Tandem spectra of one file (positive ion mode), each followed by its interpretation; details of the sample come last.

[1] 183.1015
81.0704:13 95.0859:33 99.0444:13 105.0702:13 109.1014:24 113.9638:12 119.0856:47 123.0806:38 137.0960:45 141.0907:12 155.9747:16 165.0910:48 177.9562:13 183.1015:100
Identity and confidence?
Likely formula C10H14O3 ([M+H]+, ion C10H15O3+). tR 440 s.
Assigned peaks: 81.0704 = C6H9+; 95.0859 = C7H11+; 99.0444 = C5H7O2+; 105.0702 = C8H9+; 109.1014 = C8H13+; 119.0856 = C9H11+; 123.0806 = C8H11O+; 137.0960 = C9H13O+; 141.0907 = C8H13O2+; 165.0910 = C10H13O2+; 183.1015 = C10H15O3+ (precursor)

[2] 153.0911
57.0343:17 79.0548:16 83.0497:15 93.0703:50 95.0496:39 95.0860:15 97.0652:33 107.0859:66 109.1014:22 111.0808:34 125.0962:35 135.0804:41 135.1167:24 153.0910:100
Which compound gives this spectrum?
The ion is C9H13O2+. tR 396 s.
Assigned peaks: 57.0343 = C3H5O+; 79.0548 = C6H7+; 83.0497 = C5H7O+; 93.0703 = C7H9+; 95.0496 = C6H7O+; 95.0860 = C7H11+; 97.0652 = C6H9O+; 107.0859 = C8H11+; 109.1014 = C8H13+; 111.0808 = C7H11O+; 125.0962 = C8H13O+; 135.0804 = C9H11O+; 153.0910 = C9H13O2+ (precursor)

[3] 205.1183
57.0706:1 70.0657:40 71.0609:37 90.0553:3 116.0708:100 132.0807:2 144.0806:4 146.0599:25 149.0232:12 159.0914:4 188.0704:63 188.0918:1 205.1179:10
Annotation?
Likely formula C8H16N2O4 ([M+H]+, ion C8H17N2O4+). tR 320 s.
Assigned peaks: 70.0657 = C4H8N+; 71.0609 = C3H7N2+; 116.0708 = C5H10NO2+; 205.1179 = C8H17N2O4+ (precursor)

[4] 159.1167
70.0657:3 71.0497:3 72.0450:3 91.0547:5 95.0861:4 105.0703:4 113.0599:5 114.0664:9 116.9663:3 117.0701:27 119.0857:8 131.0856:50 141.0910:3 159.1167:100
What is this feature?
The ion is C12H15+. tR 433 s.
Assigned peaks: 91.0547 = C7H7+; 95.0861 = C7H11+; 105.0703 = C8H9+; 117.0701 = C9H9+; 119.0857 = C9H11+; 131.0856 = C10H11+; 159.1167 = C12H15+ (precursor)

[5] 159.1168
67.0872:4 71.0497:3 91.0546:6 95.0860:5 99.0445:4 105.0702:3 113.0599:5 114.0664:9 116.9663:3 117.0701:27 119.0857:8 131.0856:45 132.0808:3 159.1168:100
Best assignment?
The ion is C12H15+. tR 401 s.
Assigned peaks: 91.0546 = C7H7+; 95.0860 = C7H11+; 105.0702 = C8H9+; 117.0701 = C9H9+; 119.0857 = C9H11+; 131.0856 = C10H11+; 159.1168 = C12H15+ (precursor)

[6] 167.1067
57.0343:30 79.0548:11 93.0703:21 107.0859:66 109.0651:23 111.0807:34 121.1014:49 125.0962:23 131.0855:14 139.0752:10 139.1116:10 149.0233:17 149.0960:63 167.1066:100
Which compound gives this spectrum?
The ion is C10H15O2+. tR 366 s.
Assigned peaks: 57.0343 = C3H5O+; 79.0548 = C6H7+; 93.0703 = C7H9+; 107.0859 = C8H11+; 109.0651 = C7H9O+; 111.0807 = C7H11O+; 121.1014 = C9H13+; 125.0962 = C8H13O+; 131.0855 = C10H11+; 139.0752 = C8H11O2+; 139.1116 = C9H15O+; 149.0960 = C10H13O+; 167.1066 = C10H15O2+ (precursor)

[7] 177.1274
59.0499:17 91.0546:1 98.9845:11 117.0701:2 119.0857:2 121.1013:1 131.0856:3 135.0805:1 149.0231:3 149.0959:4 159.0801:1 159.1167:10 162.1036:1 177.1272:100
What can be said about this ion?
The ion is C12H17O+. tR 366 s.
Assigned peaks: 59.0499 = C3H7O+; 91.0546 = C7H7+; 117.0701 = C9H9+; 119.0857 = C9H11+; 121.1013 = C9H13+; 131.0856 = C10H11+; 149.0959 = C10H13O+; 159.1167 = C12H15+; 177.1272 = C12H17O+ (precursor)

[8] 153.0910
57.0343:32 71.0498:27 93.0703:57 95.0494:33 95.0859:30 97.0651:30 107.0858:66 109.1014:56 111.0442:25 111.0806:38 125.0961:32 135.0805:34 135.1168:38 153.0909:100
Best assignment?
The ion is C9H13O2+. tR 460 s.
Assigned peaks: 57.0343 = C3H5O+; 71.0498 = C4H7O+; 93.0703 = C7H9+; 95.0494 = C6H7O+; 95.0859 = C7H11+; 97.0651 = C6H9O+; 107.0858 = C8H11+; 109.1014 = C8H13+; 111.0442 = C6H7O2+; 111.0806 = C7H11O+; 125.0961 = C8H13O+; 135.0805 = C9H11O+; 153.0909 = C9H13O2+ (precursor)

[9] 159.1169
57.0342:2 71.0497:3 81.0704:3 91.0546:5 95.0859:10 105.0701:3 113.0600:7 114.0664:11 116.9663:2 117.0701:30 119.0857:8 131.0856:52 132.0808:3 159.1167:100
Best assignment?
The ion is C12H15+. tR 369 s.
Assigned peaks: 81.0704 = C6H9+; 91.0546 = C7H7+; 95.0859 = C7H11+; 105.0701 = C8H9+; 117.0701 = C9H9+; 119.0857 = C9H11+; 131.0856 = C10H11+; 159.1167 = C12H15+ (precursor)

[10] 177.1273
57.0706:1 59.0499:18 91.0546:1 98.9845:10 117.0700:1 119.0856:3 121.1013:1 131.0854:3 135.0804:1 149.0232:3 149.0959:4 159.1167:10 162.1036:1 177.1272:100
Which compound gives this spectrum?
The ion is C12H17O+. tR 301 s.
Assigned peaks: 59.0499 = C3H7O+; 91.0546 = C7H7+; 117.0700 = C9H9+; 119.0856 = C9H11+; 131.0854 = C10H11+; 149.0959 = C10H13O+; 159.1167 = C12H15+; 177.1272 = C12H17O+ (precursor)

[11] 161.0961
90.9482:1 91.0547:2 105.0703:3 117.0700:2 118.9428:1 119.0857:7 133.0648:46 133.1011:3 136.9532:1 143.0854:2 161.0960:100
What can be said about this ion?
The ion is C11H13O+. tR 453 s.
Assigned peaks: 91.0547 = C7H7+; 105.0703 = C8H9+; 119.0857 = C9H11+; 133.0648 = C9H9O+; 133.1011 = C10H13+; 143.0854 = C11H11+; 161.0960 = C11H13O+ (precursor)

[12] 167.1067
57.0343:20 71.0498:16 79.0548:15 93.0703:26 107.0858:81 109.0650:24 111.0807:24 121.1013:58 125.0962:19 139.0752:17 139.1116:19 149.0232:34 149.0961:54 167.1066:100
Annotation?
The ion is C10H15O2+. tR 398 s.
Assigned peaks: 57.0343 = C3H5O+; 71.0498 = C4H7O+; 79.0548 = C6H7+; 93.0703 = C7H9+; 107.0858 = C8H11+; 109.0650 = C7H9O+; 111.0807 = C7H11O+; 121.1013 = C9H13+; 125.0962 = C8H13O+; 139.0752 = C8H11O2+; 139.1116 = C9H15O+; 149.0961 = C10H13O+; 167.1066 = C10H15O2+ (precursor)

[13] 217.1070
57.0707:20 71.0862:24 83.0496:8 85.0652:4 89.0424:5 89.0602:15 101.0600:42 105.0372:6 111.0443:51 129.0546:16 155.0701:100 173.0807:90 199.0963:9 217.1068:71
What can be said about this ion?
The ion is C10H17O5+. tR 456 s.
Assigned peaks: 57.0707 = C4H9+; 71.0862 = C5H11+; 83.0496 = C5H7O+; 85.0652 = C5H9O+; 89.0602 = C4H9O2+; 101.0600 = C5H9O2+; 111.0443 = C6H7O2+; 129.0546 = C6H9O3+; 155.0701 = C8H11O3+; 173.0807 = C8H13O4+; 199.0963 = C10H15O4+; 217.1068 = C10H17O5+ (precursor)

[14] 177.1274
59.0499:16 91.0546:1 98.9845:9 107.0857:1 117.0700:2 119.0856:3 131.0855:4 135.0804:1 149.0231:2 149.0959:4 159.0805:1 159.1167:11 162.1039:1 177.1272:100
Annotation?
The ion is C12H17O+. tR 430 s.
Assigned peaks: 59.0499 = C3H7O+; 91.0546 = C7H7+; 107.0857 = C8H11+; 117.0700 = C9H9+; 119.0856 = C9H11+; 131.0855 = C10H11+; 149.0959 = C10H13O+; 159.1167 = C12H15+; 177.1272 = C12H17O+ (precursor)

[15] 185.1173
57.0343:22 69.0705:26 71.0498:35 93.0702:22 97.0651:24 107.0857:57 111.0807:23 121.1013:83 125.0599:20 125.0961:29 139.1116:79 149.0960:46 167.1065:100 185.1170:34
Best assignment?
Likely formula C10H16O3 ([M+H]+, ion C10H17O3+). tR 404 s.
Assigned peaks: 57.0343 = C3H5O+; 69.0705 = C5H9+; 71.0498 = C4H7O+; 93.0702 = C7H9+; 97.0651 = C6H9O+; 107.0857 = C8H11+; 111.0807 = C7H11O+; 121.1013 = C9H13+; 125.0599 = C7H9O2+; 125.0961 = C8H13O+; 139.1116 = C9H15O+; 149.0960 = C10H13O+; 167.1065 = C10H15O2+; 185.1170 = C10H17O3+ (precursor)

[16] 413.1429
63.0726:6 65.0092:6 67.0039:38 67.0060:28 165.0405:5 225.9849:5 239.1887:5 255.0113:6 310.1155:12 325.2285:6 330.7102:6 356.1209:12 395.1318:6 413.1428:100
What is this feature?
Unknown. tR 287 s.

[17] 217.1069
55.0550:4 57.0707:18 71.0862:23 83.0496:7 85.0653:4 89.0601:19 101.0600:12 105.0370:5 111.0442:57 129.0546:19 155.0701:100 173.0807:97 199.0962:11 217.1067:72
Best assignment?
The ion is C10H17O5+. tR 392 s.
Assigned peaks: 57.0707 = C4H9+; 71.0862 = C5H11+; 83.0496 = C5H7O+; 85.0653 = C5H9O+; 89.0601 = C4H9O2+; 101.0600 = C5H9O2+; 111.0442 = C6H7O2+; 129.0546 = C6H9O3+; 155.0701 = C8H11O3+; 173.0807 = C8H13O4+; 199.0962 = C10H15O4+; 217.1067 = C10H17O5+ (precursor)

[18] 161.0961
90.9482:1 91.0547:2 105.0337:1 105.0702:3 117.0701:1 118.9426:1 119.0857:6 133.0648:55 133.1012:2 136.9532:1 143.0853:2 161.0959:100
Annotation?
The ion is C11H13O+. tR 420 s.
Assigned peaks: 105.0702 = C8H9+; 119.0857 = C9H11+; 133.0648 = C9H9O+; 133.1012 = C10H13+; 161.0959 = C11H13O+ (precursor)

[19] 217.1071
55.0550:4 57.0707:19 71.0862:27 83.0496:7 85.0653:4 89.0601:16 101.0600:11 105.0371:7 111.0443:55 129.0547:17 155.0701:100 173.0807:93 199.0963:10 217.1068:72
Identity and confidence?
The ion is C10H17O5+. tR 424 s.
Assigned peaks: 55.0550 = C4H7+; 57.0707 = C4H9+; 71.0862 = C5H11+; 83.0496 = C5H7O+; 85.0653 = C5H9O+; 89.0601 = C4H9O2+; 101.0600 = C5H9O2+; 111.0443 = C6H7O2+; 129.0547 = C6H9O3+; 155.0701 = C8H11O3+; 173.0807 = C8H13O4+; 199.0963 = C10H15O4+; 217.1068 = C10H17O5+ (precursor)

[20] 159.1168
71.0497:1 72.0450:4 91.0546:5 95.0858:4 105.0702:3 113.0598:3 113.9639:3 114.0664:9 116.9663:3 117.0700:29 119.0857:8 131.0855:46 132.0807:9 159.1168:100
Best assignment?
The ion is C12H15+. tR 302 s.
Assigned peaks: 91.0546 = C7H7+; 95.0858 = C7H11+; 105.0702 = C8H9+; 117.0700 = C9H9+; 119.0857 = C9H11+; 131.0855 = C10H11+; 159.1168 = C12H15+ (precursor)

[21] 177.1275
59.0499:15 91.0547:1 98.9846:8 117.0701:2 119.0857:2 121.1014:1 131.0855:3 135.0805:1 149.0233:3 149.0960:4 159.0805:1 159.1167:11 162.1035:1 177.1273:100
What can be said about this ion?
The ion is C12H17O+. tR 398 s.
Assigned peaks: 59.0499 = C3H7O+; 91.0547 = C7H7+; 117.0701 = C9H9+; 119.0857 = C9H11+; 121.1014 = C9H13+; 131.0855 = C10H11+; 135.0805 = C9H11O+; 149.0960 = C10H13O+; 159.1167 = C12H15+; 177.1273 = C12H17O+ (precursor)

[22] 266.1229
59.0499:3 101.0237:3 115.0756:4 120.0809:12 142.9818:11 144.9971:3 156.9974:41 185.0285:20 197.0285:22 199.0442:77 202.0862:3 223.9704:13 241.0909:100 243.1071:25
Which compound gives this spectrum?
Unassigned. tR 341 s.

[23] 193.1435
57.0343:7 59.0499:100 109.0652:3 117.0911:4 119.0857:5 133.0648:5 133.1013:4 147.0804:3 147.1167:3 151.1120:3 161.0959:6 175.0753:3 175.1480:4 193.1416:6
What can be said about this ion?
Likely formula C9H20O4 ([M+H]+, ion C9H21O4+). Likely class: Organooxygen compounds. tR 345 s.
Assigned peaks: 57.0343 = C3H5O+; 59.0499 = C3H7O+; 117.0911 = C6H13O2+; 193.1416 = C9H21O4+ (precursor)
Structure candidates for C9H20O4 [M+H]+, most likely first: 22% 2-[2-(2-hydroxypropoxy)propoxy]propan-1-ol, CC(O)COC(C)COC(C)CO; 8% 3-[3-(3-hydroxypropoxy)propoxy]propan-1-ol, OCCCOCCCOCCCO; 3% 1-[2-(2-hydroxypropoxy)propoxy]propan-2-ol, CC(O)COCC(C)OCC(C)O; 67% none of these

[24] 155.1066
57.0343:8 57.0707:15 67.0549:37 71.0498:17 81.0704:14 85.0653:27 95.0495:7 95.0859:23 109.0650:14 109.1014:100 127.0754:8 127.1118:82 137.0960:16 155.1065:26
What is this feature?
The ion is C9H15O2+. tR 456 s.
Assigned peaks: 57.0343 = C3H5O+; 57.0707 = C4H9+; 67.0549 = C5H7+; 71.0498 = C4H7O+; 81.0704 = C6H9+; 85.0653 = C5H9O+; 95.0495 = C6H7O+; 95.0859 = C7H11+; 109.0650 = C7H9O+; 109.1014 = C8H13+; 127.0754 = C7H11O2+; 127.1118 = C8H15O+; 137.0960 = C9H13O+; 155.1065 = C9H15O2+ (precursor)

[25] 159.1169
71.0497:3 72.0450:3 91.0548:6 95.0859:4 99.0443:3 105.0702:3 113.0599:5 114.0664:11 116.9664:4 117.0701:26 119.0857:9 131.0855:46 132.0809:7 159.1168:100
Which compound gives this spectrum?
The ion is C12H15+. tR 338 s.
Assigned peaks: 91.0548 = C7H7+; 95.0859 = C7H11+; 105.0702 = C8H9+; 117.0701 = C9H9+; 119.0857 = C9H11+; 131.0855 = C10H11+; 159.1168 = C12H15+ (precursor)

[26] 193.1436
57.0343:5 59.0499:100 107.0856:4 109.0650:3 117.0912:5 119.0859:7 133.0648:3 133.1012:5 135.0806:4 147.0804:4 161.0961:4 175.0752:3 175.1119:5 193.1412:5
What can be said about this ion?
Likely formula C9H20O4 ([M+H]+, ion C9H21O4+). tR 376 s.
Assigned peaks: 57.0343 = C3H5O+; 59.0499 = C3H7O+; 107.0856 = C8H11+; 117.0912 = C6H13O2+
Structure candidates for C9H20O4 [M+H]+, most likely first: 17% 2-[2-(2-hydroxypropoxy)propoxy]propan-1-ol, CC(O)COC(C)COC(C)CO; 7% 3-[3-(3-hydroxypropoxy)propoxy]propan-1-ol, OCCCOCCCOCCCO; 76% none of these

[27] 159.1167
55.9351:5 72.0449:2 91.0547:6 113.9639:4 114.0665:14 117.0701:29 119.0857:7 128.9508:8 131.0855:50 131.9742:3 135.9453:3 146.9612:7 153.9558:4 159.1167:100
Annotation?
The ion is C12H15+. tR 268 s.
Assigned peaks: 91.0547 = C7H7+; 117.0701 = C9H9+; 119.0857 = C9H11+; 131.0855 = C10H11+; 159.1167 = C12H15+ (precursor)

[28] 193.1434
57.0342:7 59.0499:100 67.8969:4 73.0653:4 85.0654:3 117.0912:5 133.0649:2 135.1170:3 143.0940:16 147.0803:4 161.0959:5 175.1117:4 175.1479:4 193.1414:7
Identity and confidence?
Likely formula C9H20O4 ([M+H]+, ion C9H21O4+). Likely class: Organooxygen compounds. tR 311 s.
Assigned peaks: 57.0342 = C3H5O+; 59.0499 = C3H7O+; 117.0912 = C6H13O2+
Structure candidates for C9H20O4 [M+H]+, most likely first: 17% 2-[2-(2-hydroxypropoxy)propoxy]propan-1-ol, CC(O)COC(C)COC(C)CO; 7% 3-[3-(3-hydroxypropoxy)propoxy]propan-1-ol, OCCCOCCCOCCCO; 76% none of these

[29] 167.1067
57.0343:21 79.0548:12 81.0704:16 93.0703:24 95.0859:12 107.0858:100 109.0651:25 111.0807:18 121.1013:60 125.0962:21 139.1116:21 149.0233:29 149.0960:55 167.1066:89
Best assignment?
The ion is C10H15O2+. tR 459 s.
Assigned peaks: 57.0343 = C3H5O+; 79.0548 = C6H7+; 81.0704 = C6H9+; 93.0703 = C7H9+; 95.0859 = C7H11+; 107.0858 = C8H11+; 109.0651 = C7H9O+; 111.0807 = C7H11O+; 121.1013 = C9H13+; 125.0962 = C8H13O+; 139.1116 = C9H15O+; 149.0960 = C10H13O+; 167.1066 = C10H15O2+ (precursor)

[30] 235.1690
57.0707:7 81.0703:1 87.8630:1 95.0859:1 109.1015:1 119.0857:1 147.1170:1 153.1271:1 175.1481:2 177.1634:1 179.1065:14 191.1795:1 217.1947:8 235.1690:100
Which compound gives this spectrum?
Likely formula C15H22O2 ([M+H]+, ion C15H23O2+). tR 260 s.
Assigned peaks: 57.0707 = C4H9+; 81.0703 = C6H9+; 95.0859 = C7H11+; 109.1015 = C8H13+; 119.0857 = C9H11+; 147.1170 = C11H15+; 153.1271 = C10H17O+; 175.1481 = C13H19+; 177.1634 = C13H21+; 179.1065 = C11H15O2+; 191.1795 = C14H23+; 235.1690 = C15H23O2+ (precursor)
Structure candidates for C15H22O2 [M+H]+, most likely first: 21% 3,5-Ditert-butyl-4-hydroxybenzaldehyde, CC(C)(C)c1cc(C=O)cc(C(C)(C)C)c1O; 13% 3,5-Di-tert-butylsalicylaldehyde, CC(C)(C)c1cc(C=O)c(O)c(C(C)(C)C)c1; 4% 3,5-Di-tert-butylbenzoic acid, CC(C)(C)c1cc(C(=O)O)cc(C(C)(C)C)c1; 62% none of these

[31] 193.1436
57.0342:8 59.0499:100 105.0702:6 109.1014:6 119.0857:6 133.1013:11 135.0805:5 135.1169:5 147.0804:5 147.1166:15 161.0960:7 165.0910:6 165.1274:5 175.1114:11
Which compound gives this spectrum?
Likely formula C9H20O4 ([M+H]+, ion C9H21O4+). tR 418 s.
Assigned peaks: 57.0342 = C3H5O+; 59.0499 = C3H7O+; 105.0702 = C8H9+; 109.1014 = C8H13+
Structure candidates for C9H20O4 [M+H]+, most likely first: 17% 2-[2-(2-hydroxypropoxy)propoxy]propan-1-ol, CC(O)COC(C)COC(C)CO; 7% 3-[3-(3-hydroxypropoxy)propoxy]propan-1-ol, OCCCOCCCOCCCO; 76% none of these

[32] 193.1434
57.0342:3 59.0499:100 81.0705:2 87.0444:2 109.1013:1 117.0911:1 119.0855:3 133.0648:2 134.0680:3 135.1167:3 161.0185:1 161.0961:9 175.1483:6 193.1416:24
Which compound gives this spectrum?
Likely formula C9H20O4 ([M+H]+, ion C9H21O4+). Likely class: Organooxygen compounds. tR 280 s.
Assigned peaks: 59.0499 = C3H7O+; 193.1416 = C9H21O4+ (precursor)
Structure candidates for C9H20O4 [M+H]+, most likely first: 22% 2-[2-(2-hydroxypropoxy)propoxy]propan-1-ol, CC(O)COC(C)COC(C)CO; 8% 3-[3-(3-hydroxypropoxy)propoxy]propan-1-ol, OCCCOCCCOCCCO; 3% 1-[2-(2-hydroxypropoxy)propoxy]propan-2-ol, CC(O)COCC(C)OCC(C)O; 67% none of these

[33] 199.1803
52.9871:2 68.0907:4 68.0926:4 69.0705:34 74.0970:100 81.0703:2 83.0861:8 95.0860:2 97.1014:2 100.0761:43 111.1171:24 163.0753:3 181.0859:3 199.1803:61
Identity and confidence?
Likely formula C11H22N2O ([M+H]+, ion C11H23N2O+). tR 252 s.
Assigned peaks: 69.0705 = C5H9+; 74.0970 = C4H12N+; 83.0861 = C6H11+; 100.0761 = C5H10NO+; 111.1171 = C8H15+; 199.1803 = C11H23N2O+ (precursor)
Structure candidates for C11H22N2O [M+H]+, most likely first: 16% 3-cyclohexyl-1,1-diethylurea, CCN(CC)C(=O)NC1CCCCC1; 84% none of these

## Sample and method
Species named by the depositors: Bathymodiolus antarcticus|1684310
Mass spectrometer: Q Exactive
Preparation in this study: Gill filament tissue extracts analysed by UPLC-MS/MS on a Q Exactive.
Material: gill filament
Title: MetaboLights MTBLS746 - GNPS Spatial metabolomics of in situ, host-microbe interactions (UPLC-MS/MS assay)
